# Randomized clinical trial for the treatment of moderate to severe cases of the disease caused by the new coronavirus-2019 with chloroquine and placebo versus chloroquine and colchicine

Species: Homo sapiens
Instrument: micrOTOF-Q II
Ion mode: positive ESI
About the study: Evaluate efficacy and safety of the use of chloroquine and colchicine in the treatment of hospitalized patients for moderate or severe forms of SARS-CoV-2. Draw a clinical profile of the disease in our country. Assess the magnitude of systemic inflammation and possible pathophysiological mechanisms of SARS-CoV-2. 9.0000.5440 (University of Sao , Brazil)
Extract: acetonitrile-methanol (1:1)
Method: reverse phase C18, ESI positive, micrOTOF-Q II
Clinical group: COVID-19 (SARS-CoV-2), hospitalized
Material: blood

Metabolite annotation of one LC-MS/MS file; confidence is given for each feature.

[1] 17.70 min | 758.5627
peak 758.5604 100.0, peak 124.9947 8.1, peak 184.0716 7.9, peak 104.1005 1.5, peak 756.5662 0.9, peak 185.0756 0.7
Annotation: phosphatidylcholine; PC 34:2; C42H80NO8P; [M+H]+.
Annotated peaks: 184.0716 C5H15NO4P+; 758.5604 C42H81NO8P+ precursor

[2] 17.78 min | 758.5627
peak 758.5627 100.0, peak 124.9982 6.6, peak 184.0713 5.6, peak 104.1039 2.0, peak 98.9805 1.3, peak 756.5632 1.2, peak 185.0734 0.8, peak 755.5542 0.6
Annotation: Fragments are those of a phosphatidylcholine. Mass fits PC 34:2, C42H80NO8P, as [M+H]+.
Annotated peaks: 124.9982 C2H6O4P+; 184.0713 C5H15NO4P+; 758.5627 C42H81NO8P+ precursor

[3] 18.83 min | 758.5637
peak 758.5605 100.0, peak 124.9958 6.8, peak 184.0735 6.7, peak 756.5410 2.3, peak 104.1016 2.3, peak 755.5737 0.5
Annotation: Fragments are those of a phosphatidylcholine. Mass fits PC 34:2, C42H80NO8P, as [M+H]+.

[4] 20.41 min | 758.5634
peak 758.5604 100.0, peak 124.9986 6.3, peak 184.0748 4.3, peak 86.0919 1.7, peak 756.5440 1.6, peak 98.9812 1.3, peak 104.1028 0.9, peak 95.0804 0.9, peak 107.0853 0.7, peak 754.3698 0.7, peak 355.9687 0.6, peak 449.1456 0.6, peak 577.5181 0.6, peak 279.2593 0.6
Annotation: phosphatidylcholine; PC 34:2; C42H80NO8P; [M+H]+.
Annotated peaks: 107.0853 C8H11+; 124.9986 C2H6O4P+; 184.0748 C12H10NO+; 577.5181 C37H69O4+; 758.5604 C42H81NO8P+ precursor

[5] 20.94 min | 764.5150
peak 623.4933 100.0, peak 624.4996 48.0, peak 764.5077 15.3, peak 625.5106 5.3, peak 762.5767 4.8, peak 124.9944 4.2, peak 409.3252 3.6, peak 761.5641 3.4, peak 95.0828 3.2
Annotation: [M+H]+ of PE 38:6, C43H74NO8P (rule-based lipid annotation).

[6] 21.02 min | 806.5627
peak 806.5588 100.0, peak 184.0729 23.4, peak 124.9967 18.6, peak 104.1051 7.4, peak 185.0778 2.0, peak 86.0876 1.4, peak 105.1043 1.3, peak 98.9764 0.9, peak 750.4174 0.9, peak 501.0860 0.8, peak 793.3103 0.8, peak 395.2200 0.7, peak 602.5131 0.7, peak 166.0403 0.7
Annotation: phosphatidylcholine; PC 38:6; C46H80NO8P; [M+H]+.
Annotated peaks: 104.1051 C5H14NO+; 184.0729 C5H15NO4P+; 806.5588 C46H81NO8P+ precursor

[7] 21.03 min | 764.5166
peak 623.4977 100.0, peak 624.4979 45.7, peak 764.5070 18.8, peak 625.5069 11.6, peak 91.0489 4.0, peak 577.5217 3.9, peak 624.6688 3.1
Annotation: Fragments are those of a phosphatidylethanolamine. Mass fits PE 38:6, C43H74NO8P, as [M+H]+.

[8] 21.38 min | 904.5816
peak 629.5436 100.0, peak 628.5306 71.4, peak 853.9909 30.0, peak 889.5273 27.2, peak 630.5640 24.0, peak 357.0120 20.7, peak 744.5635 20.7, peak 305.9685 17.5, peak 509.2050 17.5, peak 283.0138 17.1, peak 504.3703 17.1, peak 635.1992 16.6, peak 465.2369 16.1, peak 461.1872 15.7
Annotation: Not annotated.

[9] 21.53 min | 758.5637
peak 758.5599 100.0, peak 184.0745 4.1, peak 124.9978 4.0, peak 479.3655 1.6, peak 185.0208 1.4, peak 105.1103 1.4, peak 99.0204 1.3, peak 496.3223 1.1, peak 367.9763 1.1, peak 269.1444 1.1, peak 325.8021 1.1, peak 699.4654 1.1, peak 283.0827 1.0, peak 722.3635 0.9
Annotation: Fragments are those of a phosphatidylcholine. Mass fits PC 34:2, C42H80NO8P, as [M+H]+. Sum composition; the individual chains are not resolved.
Annotated peaks: 99.0204 CH8O3P+; 124.9978 C2H6O4P+; 479.3655 C29H52O3P+; 758.5599 C42H81NO8P+ precursor

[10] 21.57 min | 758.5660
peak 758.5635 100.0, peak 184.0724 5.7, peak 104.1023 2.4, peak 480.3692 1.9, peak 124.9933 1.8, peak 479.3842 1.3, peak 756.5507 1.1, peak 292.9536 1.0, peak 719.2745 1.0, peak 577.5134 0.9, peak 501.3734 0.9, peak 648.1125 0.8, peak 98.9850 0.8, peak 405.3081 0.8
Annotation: [M+H]+ of PC 34:2, C42H80NO8P (rule-based lipid annotation). Sum composition; the individual chains are not resolved.
Annotated peaks: 98.9850 H4O4P+; 184.0724 C5H15NO4P+; 479.3842 C26H56O5P+; 480.3692 C28H50NO5+; 758.5635 C42H81NO8P+ precursor

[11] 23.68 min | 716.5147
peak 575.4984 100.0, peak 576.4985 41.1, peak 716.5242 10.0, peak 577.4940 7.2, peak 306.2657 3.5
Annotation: Ion C39H75NO8P+, likely [M+H]+ of C39H74NO8P; structure open. Likely class: Glycerophospholipids. (p = 0.96).
Annotated peaks: 575.4984 C37H67O4+; 576.4985 C36H66NO4+; 577.4940 C33H70O5P+; 716.5242 C39H75NO8P+ precursor

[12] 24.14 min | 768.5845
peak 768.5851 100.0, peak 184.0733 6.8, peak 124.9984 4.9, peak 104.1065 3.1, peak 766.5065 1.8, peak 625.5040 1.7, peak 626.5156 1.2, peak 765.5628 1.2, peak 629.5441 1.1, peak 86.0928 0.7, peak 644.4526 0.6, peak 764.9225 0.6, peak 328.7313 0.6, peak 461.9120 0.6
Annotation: ether phosphatidylcholine; PC O-36:4; C44H82NO7P; [M+H]+. Only the total of carbons and double bonds is known.
Annotated peaks: 104.1065 C5H14NO+; 124.9984 C2H6O4P+; 768.5851 C44H83NO7P+ precursor

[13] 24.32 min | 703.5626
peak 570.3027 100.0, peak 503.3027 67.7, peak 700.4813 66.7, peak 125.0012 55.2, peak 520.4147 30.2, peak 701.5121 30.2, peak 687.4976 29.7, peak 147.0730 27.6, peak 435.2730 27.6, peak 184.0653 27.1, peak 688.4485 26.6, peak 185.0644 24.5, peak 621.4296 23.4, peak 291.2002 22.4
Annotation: Unassigned.

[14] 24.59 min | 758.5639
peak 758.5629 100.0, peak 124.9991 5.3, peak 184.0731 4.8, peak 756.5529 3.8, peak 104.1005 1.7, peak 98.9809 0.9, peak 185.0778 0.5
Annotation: phosphatidylcholine; PC 34:2; C42H80NO8P; [M+H]+.
Annotated peaks: 124.9991 C2H6O4P+; 184.0731 C5H15NO4P+; 758.5629 C42H81NO8P+ precursor

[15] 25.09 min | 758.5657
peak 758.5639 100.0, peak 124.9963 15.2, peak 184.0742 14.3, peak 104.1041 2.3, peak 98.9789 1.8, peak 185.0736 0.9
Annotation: Level 3: PC 34:2 | C42H80NO8P | [M+H]+. Sum composition; the individual chains are not resolved.
